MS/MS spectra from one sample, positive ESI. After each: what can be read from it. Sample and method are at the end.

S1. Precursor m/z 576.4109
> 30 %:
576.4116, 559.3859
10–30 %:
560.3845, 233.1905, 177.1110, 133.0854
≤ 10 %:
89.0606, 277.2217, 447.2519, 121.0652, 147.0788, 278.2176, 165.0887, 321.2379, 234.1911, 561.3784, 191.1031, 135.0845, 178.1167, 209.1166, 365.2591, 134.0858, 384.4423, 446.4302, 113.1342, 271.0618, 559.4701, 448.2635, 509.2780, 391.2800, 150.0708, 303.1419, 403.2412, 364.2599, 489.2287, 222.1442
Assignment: Composition C30H58NO9+; not identified further. Class: Benzene and substituted derivatives. It comes off at 8.1 min.
Peaks: 576.4116 C30H58NO9+ (precursor); 559.3859 C30H55O9+; 233.1905 C16H25O+; 209.1166 C12H17O3+; 177.1110 C8H17O4+; 147.0788 C10H11O+; 133.0854 C6H13O3+; 121.0652 C8H9O+; 89.0606 C4H9O2+

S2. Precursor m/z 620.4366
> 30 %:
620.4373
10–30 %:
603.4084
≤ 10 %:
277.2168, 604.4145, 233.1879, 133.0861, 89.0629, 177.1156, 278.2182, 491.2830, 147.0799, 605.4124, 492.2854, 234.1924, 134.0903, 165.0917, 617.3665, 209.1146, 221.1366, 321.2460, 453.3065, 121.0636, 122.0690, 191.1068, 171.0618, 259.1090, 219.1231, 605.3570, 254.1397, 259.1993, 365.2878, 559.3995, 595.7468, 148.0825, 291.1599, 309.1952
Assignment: Composition C32H62NO10+; not identified further. Class: Benzene and substituted derivatives. It comes off at 8.1 min.
Peaks: 620.4373 C32H62NO10+ (precursor); 603.4084 C32H59O10+; 491.2830 C24H43O10+; 453.3065 C22H45O9+; 277.2168 C18H29O2+; 259.1090 C19H15O+; 233.1879 C16H25O+; 221.1366 C10H21O5+; 219.1231 C10H19O5+; 209.1146 C12H17O3+; 191.1068 C12H15O2+; 165.0917 C10H13O2+; 147.0799 C10H11O+; 133.0861 C6H13O3+; 121.0636 C8H9O+

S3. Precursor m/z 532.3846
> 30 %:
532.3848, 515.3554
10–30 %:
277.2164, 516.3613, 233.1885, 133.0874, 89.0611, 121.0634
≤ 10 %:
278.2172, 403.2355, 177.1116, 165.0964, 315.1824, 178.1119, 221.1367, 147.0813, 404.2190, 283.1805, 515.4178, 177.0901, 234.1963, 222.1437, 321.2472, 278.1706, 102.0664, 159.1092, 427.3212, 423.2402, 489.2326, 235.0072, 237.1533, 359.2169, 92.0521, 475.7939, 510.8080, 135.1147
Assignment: Composition C28H54NO8+; not identified further. Class: Benzene and substituted derivatives. It comes off at 8.1 min.
Peaks: 532.3848 C28H54NO8+ (precursor); 515.3554 C28H51O8+; 277.2164 C18H29O2+; 233.1885 C16H25O+; 177.0901 C11H13O2+; 147.0813 C10H11O+; 121.0634 C8H9O+

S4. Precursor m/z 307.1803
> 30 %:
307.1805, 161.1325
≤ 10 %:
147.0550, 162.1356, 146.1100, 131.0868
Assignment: Neutral formula C20H22N2O ([M+H]+); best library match Fenazaquin, SMILES CC(C)(C)c1ccc(CCOc2ncnc3ccccc23)cc1. No standard was run, so an isomer is possible. It comes off at 8.2 min.
Peaks: 307.1805 C20H23N2O+ (precursor); 161.1325 C12H17+; 147.0550 C8H7N2O+

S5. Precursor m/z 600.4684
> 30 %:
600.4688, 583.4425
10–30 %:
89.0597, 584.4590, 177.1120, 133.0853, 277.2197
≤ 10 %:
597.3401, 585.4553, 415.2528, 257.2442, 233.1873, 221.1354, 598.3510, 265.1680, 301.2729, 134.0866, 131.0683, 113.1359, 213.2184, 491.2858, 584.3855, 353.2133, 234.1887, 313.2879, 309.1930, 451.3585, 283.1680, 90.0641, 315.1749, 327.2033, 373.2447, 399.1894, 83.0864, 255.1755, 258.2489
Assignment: Polidocanol, CCCCCCCCCCCCOCCOCCOCCOCCOCCOCCOCCOCCOCCO or a close isomer (C30H62O10, [M+NH4]+). It comes off at 8.4 min.
Peaks: 600.4688 C30H66NO10+ (precursor); 583.4425 C30H63O10+; 451.3585 C24H51O7+; 415.2528 C18H39O10+; 313.2879 C23H37+; 301.2729 C18H37O3+; 283.1680 C19H23O2+; 257.2442 C16H33O2+; 233.1873 C16H25O+; 221.1354 C10H21O5+; 213.2184 C14H29O+; 177.1120 C8H17O4+; 133.0853 C6H13O3+; 131.0683 C6H11O3+; 89.0597 C4H9O2+
Ranked candidates for C30H62O10 [M+NH4]+: Polidocanol, CCCCCCCCCCCCOCCOCCOCCOCCOCCOCCOCCOCCOCCO 1.00; not listed 0.00

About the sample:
Organism or sample type: Citrus sinensis
Instrument: maXis 4G
Extract: ethanol (100%)
Material: leaf
Project: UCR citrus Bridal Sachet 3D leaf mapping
